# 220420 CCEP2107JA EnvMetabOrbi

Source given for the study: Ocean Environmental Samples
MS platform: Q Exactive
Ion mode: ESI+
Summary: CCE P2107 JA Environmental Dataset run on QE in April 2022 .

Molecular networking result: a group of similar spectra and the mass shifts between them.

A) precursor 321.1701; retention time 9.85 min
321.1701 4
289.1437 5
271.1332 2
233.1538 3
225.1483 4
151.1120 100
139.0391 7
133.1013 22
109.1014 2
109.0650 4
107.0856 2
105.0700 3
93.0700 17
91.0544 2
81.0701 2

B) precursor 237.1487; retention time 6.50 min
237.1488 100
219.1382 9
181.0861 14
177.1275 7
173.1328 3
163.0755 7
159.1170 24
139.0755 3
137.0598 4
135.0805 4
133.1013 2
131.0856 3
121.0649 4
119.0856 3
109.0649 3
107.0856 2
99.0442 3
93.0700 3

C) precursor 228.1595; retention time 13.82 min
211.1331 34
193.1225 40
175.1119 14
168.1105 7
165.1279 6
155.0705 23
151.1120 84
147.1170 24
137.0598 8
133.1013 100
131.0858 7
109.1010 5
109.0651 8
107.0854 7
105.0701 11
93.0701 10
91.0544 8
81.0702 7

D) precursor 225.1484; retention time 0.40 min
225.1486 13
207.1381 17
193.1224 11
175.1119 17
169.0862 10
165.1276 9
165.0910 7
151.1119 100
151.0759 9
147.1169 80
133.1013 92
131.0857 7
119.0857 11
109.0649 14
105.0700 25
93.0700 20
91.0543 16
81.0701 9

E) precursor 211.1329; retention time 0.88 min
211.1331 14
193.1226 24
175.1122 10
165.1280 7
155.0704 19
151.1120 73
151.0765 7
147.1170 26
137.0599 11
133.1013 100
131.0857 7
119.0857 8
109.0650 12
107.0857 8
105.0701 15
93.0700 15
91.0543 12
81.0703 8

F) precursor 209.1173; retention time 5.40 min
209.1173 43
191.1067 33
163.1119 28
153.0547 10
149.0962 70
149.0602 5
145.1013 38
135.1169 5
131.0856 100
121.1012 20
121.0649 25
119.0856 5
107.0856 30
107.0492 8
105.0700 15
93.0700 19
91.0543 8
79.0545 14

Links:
D vs E: delta m/z 14.0155, +CH2
C vs E: delta m/z 17.0266, +H3N
E vs F: delta m/z 2.0156, +H2
B vs E: delta m/z 26.0157, +C2H2
A vs D: delta m/z 96.0217, +C5H4O2

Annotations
E: C12H18O3, seen as [M+H]+. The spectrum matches Jasmonic acid, CCC=CCC1C(=O)CCC1CC(=O)O (MSI level 2).
D: C13H21O3+; most likely C13H20O3 as [M+H]+. No structure assigned.
C: Fragment formulas: 211.1331 C12H19O3+, 193.1225 C12H17O2+, 155.0705 C8H11O3+, 151.1120 C10H15O+, 147.1170 C11H15+, 133.1013 C10H13+. Ion formula C12H22NO3+; adduct and structure open. (p = 1.00)
F: Ion formula C12H17O3+; adduct and structure open.
B: Main product ions: 219.1382 C14H19O2+, 181.0861 C10H13O3+, 159.1170 C12H15+. C14H21O3+; most likely C14H20O3 as [M+H]+. No structure assigned. (p = 0.90)
A: Ion formula C18H25O5+; adduct and structure open. (p = 1.00)
